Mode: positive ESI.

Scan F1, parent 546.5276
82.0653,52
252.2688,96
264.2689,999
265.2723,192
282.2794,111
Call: Head-group and chain ions give ceramide: Cer 18:1;O2/18:1, C36H69NO3, [M+H-H2O]+. Double-bond positions are not determined. RT = 7.4 min.
Annotated peaks: 82.0653 = C5H8N+; 252.2688 = C17H34N+; 264.2689 = C18H34N+; 282.2794 = C18H36NO+

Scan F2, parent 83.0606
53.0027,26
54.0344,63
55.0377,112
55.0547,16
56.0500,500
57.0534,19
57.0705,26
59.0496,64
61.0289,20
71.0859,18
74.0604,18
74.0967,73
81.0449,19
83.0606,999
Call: Ion C4H7N2+, likely [M+H]+ of C4H6N2; structure open. Estimated probability 0.98. RT = 7.5 min.
Structure candidates for C4H6N2 [M+H]+, most likely first: 0.18 1-Methylimidazole, Cn1ccnc1; 0.07 4-methylimidazole, Cc1cnc[nH]1; 0.75 other
Annotated peaks: 54.0344 = C3H4N+ (loss of CH3N); 56.0500 = C3H6N+ (loss of HCN); 83.0606 = C4H7N2+ precursor

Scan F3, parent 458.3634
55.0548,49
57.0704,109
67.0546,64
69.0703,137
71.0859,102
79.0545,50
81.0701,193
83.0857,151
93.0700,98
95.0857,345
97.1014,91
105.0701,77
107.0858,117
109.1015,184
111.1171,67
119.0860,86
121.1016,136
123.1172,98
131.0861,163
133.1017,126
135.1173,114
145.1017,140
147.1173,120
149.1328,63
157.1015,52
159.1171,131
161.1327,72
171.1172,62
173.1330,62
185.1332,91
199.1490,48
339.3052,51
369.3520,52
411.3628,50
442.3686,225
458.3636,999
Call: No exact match. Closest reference: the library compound, CC(C)CCCC(C)C1CCC2C3CC=C4CC(NC(CO)C(=O)O)CCC4(C)C3CCC12C ([M+H]+ 474.3942), shifted by -16.0313 (-CH4). Likely C29H47NO3, observed as [M+H]+. Treat the relationship as a lead only. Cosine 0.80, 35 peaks. RT = 7.2 min.
Annotated peaks: 55.0548 = C4H7+; 67.0546 = C5H7+; 69.0703 = C5H9+; 71.0859 = C5H11+; 79.0545 = C6H7+; 81.0701 = C6H9+; 83.0857 = C6H11+; 93.0700 = C7H9+; 95.0857 = C7H11+; 97.1014 = C7H13+; 105.0701 = C8H9+; 107.0858 = C8H11+; 109.1015 = C8H13+; 111.1171 = C8H15+; 119.0860 = C9H11+; 121.1016 = C9H13+; 123.1172 = C9H15+; 131.0861 = C10H11+; 133.1017 = C10H13+; 135.1173 = C10H15+; 145.1017 = C11H13+; 147.1173 = C11H15+; 149.1328 = C11H17+; 157.1015 = C12H13+; 159.1171 = C12H15+; 161.1327 = C12H17+; 171.1172 = C13H15+; 173.1330 = C13H17+; 185.1332 = C14H17+; 199.1490 = C15H19+; 369.3520 = C27H45+ (loss of C2H3NO3); 458.3636 = C29H48NO3+ precursor

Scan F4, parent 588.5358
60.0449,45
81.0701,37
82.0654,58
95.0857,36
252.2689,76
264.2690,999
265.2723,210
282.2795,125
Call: Ion C38H70NO3+, likely [M+H]+ of C38H69NO3; structure open. Estimated probability 0.99. RT = 7.2 min.
Annotated peaks: 60.0449 = C2H6NO+; 82.0654 = C5H8N+; 252.2689 = C17H34N+; 264.2690 = C18H34N+; 282.2795 = C18H36NO+

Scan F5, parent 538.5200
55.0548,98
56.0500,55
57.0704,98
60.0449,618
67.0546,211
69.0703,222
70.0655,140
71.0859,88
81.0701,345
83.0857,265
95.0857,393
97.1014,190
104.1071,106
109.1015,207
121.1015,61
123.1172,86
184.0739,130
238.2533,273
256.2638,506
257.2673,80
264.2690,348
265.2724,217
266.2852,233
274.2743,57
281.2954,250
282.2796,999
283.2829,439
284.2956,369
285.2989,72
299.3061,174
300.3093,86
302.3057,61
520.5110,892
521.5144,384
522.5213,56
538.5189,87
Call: ceramide; Cer 18:1;O2/16:0; C34H67NO3; [M+H]+. RT = 7.2 min.
Annotated peaks: 55.0548 = C4H7+; 56.0500 = C3H6N+; 57.0704 = C4H9+; 60.0449 = C2H6NO+; 67.0546 = C5H7+; 69.0703 = C5H9+; 70.0655 = C4H8N+; 71.0859 = C5H11+; 81.0701 = C6H9+; 83.0857 = C6H11+; 95.0857 = C7H11+; 97.1014 = C7H13+; 109.1015 = C8H13+; 121.1015 = C9H13+; 123.1172 = C9H15+; 238.2533 = C16H32N+; 256.2638 = C16H34NO+; 264.2690 = C18H34N+; 266.2852 = C18H36N+; 274.2743 = C16H36NO2+; 282.2796 = C18H36NO+; 284.2956 = C18H38NO+; 302.3057 = C18H40NO2+; 520.5110 = C34H66NO2+ (loss of H2O); 538.5189 = C34H68NO3+ precursor

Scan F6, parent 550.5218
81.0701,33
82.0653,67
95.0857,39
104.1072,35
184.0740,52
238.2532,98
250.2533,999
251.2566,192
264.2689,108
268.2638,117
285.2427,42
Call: Ion C35H68NO3+, likely [M+H]+ of C35H67NO3; structure open. Estimated probability 0.97. RT = 7.3 min.
Annotated peaks: 82.0653 = C5H8N+; 238.2532 = C16H32N+; 250.2533 = C17H32N+; 264.2689 = C18H34N+; 268.2638 = C17H34NO+; 285.2427 = C17H33O3+

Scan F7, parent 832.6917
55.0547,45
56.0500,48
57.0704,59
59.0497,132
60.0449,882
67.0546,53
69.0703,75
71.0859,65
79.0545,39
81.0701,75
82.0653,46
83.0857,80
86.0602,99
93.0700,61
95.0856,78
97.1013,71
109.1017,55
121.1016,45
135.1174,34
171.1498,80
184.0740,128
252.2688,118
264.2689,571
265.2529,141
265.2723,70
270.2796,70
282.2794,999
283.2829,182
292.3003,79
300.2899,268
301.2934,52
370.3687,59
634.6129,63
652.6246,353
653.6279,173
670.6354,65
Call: Ion C47H94NO10+, likely [M+H]+ of C47H93NO10; structure open. Class: Sphingolipids. Estimated probability 0.98. RT = 7.5 min.
Annotated peaks: 55.0547 = C4H7+; 56.0500 = C3H6N+; 57.0704 = C4H9+; 59.0497 = C3H7O+; 60.0449 = C2H6NO+; 67.0546 = C5H7+; 69.0703 = C5H9+; 71.0859 = C5H11+; 81.0701 = C6H9+; 82.0653 = C5H8N+; 83.0857 = C6H11+; 86.0602 = C4H8NO+; 93.0700 = C7H9+; 95.0856 = C7H11+; 97.1013 = C7H13+; 109.1017 = C8H13+; 121.1016 = C9H13+; 184.0740 = C9H12O4+•; 252.2688 = C17H34N+; 264.2689 = C18H34N+; 265.2529 = C18H33O+; 270.2796 = C17H36NO+; 282.2794 = C18H36NO+; 292.3003 = C20H38N+; 300.2899 = C18H38NO2+; 370.3687 = C23H48NO2+; 634.6129 = C41H80NO3+; 652.6246 = C41H82NO4+; 670.6354 = C41H84NO5+

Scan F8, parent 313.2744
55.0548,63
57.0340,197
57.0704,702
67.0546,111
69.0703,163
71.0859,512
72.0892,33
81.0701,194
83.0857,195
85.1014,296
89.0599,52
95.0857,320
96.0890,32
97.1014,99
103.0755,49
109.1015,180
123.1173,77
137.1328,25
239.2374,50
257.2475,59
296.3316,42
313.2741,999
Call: Composition C19H37O3+; not identified further. Estimated probability 1.00. RT = 7.3 min.
Annotated peaks: 55.0548 = C4H7+; 57.0340 = C3H5O+; 57.0704 = C4H9+; 67.0546 = C5H7+; 69.0703 = C5H9+; 71.0859 = C5H11+; 81.0701 = C6H9+; 83.0857 = C6H11+; 85.1014 = C6H13+; 95.0857 = C7H11+; 97.1014 = C7H13+; 103.0755 = C5H11O2+; 109.1015 = C8H13+; 123.1173 = C9H15+; 239.2374 = C16H31O+ (loss of C3H6O2); 257.2475 = C16H33O2+ (loss of C3H4O); 313.2741 = C19H37O3+ precursor

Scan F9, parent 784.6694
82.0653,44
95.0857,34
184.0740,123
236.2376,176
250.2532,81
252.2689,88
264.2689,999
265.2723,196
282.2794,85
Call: Level 3: HexCer 18:1;O2/22:0 | C46H89NO8 | [M+H]+. RT = 7.5 min.
Annotated peaks: 82.0653 = C5H8N+; 236.2376 = C16H30N+; 250.2532 = C17H32N+; 252.2689 = C17H34N+; 264.2689 = C18H34N+; 282.2794 = C18H36NO+

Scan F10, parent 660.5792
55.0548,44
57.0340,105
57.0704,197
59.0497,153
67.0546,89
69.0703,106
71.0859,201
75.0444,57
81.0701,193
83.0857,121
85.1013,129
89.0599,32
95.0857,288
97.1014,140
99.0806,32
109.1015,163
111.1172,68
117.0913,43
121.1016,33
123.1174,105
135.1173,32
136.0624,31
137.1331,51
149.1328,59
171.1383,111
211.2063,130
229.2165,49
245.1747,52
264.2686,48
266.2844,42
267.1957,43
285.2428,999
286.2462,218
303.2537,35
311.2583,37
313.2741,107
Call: Ion C38H78NO7+, likely [M+NH4]+ of C38H74O7; structure open. Class: Glycerolipids. Estimated probability 0.94. RT = 7.4 min.
Annotated peaks: 55.0548 = C4H7+; 57.0340 = C3H5O+; 57.0704 = C4H9+; 59.0497 = C3H7O+; 67.0546 = C5H7+; 69.0703 = C5H9+; 71.0859 = C5H11+; 75.0444 = C3H7O2+; 81.0701 = C6H9+; 83.0857 = C6H11+; 85.1013 = C6H13+; 95.0857 = C7H11+; 97.1014 = C7H13+; 109.1015 = C8H13+; 111.1172 = C8H15+; 117.0913 = C6H13O2+; 123.1174 = C9H15+; 137.1331 = C10H17+; 149.1328 = C11H17+; 171.1383 = C10H19O2+; 211.2063 = C14H27O+; 229.2165 = C14H29O2+; 245.1747 = C13H25O4+; 264.2686 = C18H34N+; 266.2844 = C18H36N+; 267.1957 = C16H27O3+; 285.2428 = C17H33O3+; 313.2741 = C19H37O3+

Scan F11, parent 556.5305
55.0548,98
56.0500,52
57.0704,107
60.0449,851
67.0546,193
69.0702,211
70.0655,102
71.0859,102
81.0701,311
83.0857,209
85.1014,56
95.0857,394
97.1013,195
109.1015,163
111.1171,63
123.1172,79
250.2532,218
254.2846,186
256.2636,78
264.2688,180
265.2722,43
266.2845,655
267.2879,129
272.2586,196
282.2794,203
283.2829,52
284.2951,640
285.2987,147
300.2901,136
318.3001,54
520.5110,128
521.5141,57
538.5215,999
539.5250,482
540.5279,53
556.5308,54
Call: Ion C34H70NO4+, likely [M+H]+ of C34H69NO4; structure open. Estimated probability 0.99. RT = 7.5 min.
Annotated peaks: 55.0548 = C4H7+; 56.0500 = C3H6N+; 57.0704 = C4H9+; 60.0449 = C2H6NO+; 67.0546 = C5H7+; 69.0702 = C5H9+; 70.0655 = C4H8N+; 71.0859 = C5H11+; 81.0701 = C6H9+; 83.0857 = C6H11+; 85.1014 = C6H13+; 95.0857 = C7H11+; 97.1013 = C7H13+; 109.1015 = C8H13+; 111.1171 = C8H15+; 123.1172 = C9H15+; 250.2532 = C17H32N+; 254.2846 = C17H36N+; 256.2636 = C16H34NO+; 264.2688 = C18H34N+; 266.2845 = C18H36N+; 272.2586 = C16H34NO2+; 282.2794 = C18H36NO+; 284.2951 = C18H38NO+; 300.2901 = C18H38NO2+; 318.3001 = C18H40NO3+; 520.5110 = C34H66NO2+ (loss of 2 H2O); 538.5215 = C34H68NO3+ (loss of H2O); 556.5308 = C34H70NO4+ precursor

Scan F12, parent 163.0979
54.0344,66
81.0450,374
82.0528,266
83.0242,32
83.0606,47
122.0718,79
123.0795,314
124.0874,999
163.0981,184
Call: Composition C8H11N4+; not identified further. Estimated probability 0.94. RT = 7.3 min.
Annotated peaks: 54.0344 = C3H4N+; 81.0450 = C4H5N2+ (loss of C4H6N2); 83.0606 = C4H7N2+ (loss of C4H4N2); 122.0718 = C6H8N3+ (loss of C2H3N); 123.0795 = C6H9N3+•; 124.0874 = C6H10N3+ (loss of C2HN); 163.0981 = C8H11N4+ precursor

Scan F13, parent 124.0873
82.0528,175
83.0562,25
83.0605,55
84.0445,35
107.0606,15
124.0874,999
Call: Composition C6H10N3+; not identified further. Estimated probability 1.00. RT = 7.5 min.
Annotated peaks: 83.0605 = C4H7N2+ (loss of C2H3N); 107.0606 = C6H7N2+ (loss of NH3); 124.0874 = C6H10N3+ precursor

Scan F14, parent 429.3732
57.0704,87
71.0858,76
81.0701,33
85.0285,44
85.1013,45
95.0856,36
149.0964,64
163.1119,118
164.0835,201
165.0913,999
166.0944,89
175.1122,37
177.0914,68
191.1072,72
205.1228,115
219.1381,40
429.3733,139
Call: Composition C29H49O2+; not identified further. Estimated probability 0.98. RT = 7.2 min.
Annotated peaks: 57.0704 = C4H9+; 71.0858 = C5H11+; 85.0285 = C4H5O2+; 85.1013 = C6H13+; 149.0964 = C10H13O+; 163.1119 = C11H15O+; 164.0835 = C10H12O2+•; 165.0913 = C10H13O2+; 177.0914 = C11H13O2+; 191.1072 = C12H15O2+; 205.1228 = C13H17O2+; 429.3733 = C29H49O2+ precursor

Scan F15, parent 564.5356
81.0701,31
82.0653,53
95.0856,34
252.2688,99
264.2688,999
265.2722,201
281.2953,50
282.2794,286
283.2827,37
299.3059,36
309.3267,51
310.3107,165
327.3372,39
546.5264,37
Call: Lipid: Cer 18:1;O2/18:1 (C36H69NO3, [M+H]+). RT = 7.4 min.
Annotated peaks: 82.0653 = C5H8N+; 252.2688 = C17H34N+; 264.2688 = C18H34N+; 282.2794 = C18H36NO+; 310.3107 = C20H40NO+

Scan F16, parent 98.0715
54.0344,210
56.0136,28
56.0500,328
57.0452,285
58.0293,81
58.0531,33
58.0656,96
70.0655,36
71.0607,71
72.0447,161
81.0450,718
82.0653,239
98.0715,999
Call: Composition C4H8N3+; not identified further. Estimated probability 1.00. RT = 7.3 min.
Annotated peaks: 54.0344 = C3H4N+ (loss of CH4N2); 56.0500 = C3H6N+ (loss of CH2N2); 57.0452 = C2H5N2+ (loss of C2H3N); 58.0656 = C3H8N+ (loss of CN2); 71.0607 = C3H7N2+ (loss of HCN); 81.0450 = C4H5N2+ (loss of NH3); 98.0715 = C4H8N3+ precursor

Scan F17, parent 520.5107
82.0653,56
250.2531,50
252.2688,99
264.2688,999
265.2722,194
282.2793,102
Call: [M+H-H2O]+ of Cer 18:1;O2/16:0, C34H67NO3 (rule-based lipid annotation). RT = 7.4 min.
Annotated peaks: 82.0653 = C5H8N+; 250.2531 = C17H32N+; 252.2688 = C17H34N+; 264.2688 = C18H34N+; 282.2793 = C18H36NO+

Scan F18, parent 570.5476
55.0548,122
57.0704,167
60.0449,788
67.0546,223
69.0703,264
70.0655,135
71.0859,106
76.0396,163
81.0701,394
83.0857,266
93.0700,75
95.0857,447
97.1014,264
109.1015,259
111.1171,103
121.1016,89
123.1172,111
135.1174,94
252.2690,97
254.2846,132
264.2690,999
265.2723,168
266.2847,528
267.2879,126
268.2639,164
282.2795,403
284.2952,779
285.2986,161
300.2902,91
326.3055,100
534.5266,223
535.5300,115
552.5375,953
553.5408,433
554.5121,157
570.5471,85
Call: Ion C35H72NO4+, likely [M+H]+ of C35H71NO4; structure open. Estimated probability 0.97. RT = 7.2 min.
Annotated peaks: 55.0548 = C4H7+; 57.0704 = C4H9+; 60.0449 = C2H6NO+; 67.0546 = C5H7+; 69.0703 = C5H9+; 70.0655 = C4H8N+; 71.0859 = C5H11+; 76.0396 = C2H6NO2+; 81.0701 = C6H9+; 83.0857 = C6H11+; 93.0700 = C7H9+; 95.0857 = C7H11+; 97.1014 = C7H13+; 109.1015 = C8H13+; 111.1171 = C8H15+; 121.1016 = C9H13+; 123.1172 = C9H15+; 135.1174 = C10H15+; 252.2690 = C17H34N+; 254.2846 = C17H36N+; 264.2690 = C18H34N+; 266.2847 = C18H36N+; 268.2639 = C17H34NO+; 282.2795 = C18H36NO+; 284.2952 = C18H38NO+; 300.2902 = C18H38NO2+; 326.3055 = C20H40NO2+; 534.5266 = C35H68NO2+ (loss of 2 H2O); 552.5375 = C35H70NO3+ (loss of H2O); 570.5471 = C35H72NO4+ precursor

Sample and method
Species: Mus musculus
Acquired on: Q-Exactive
Run details: material: feces
Data set: assorted dataset
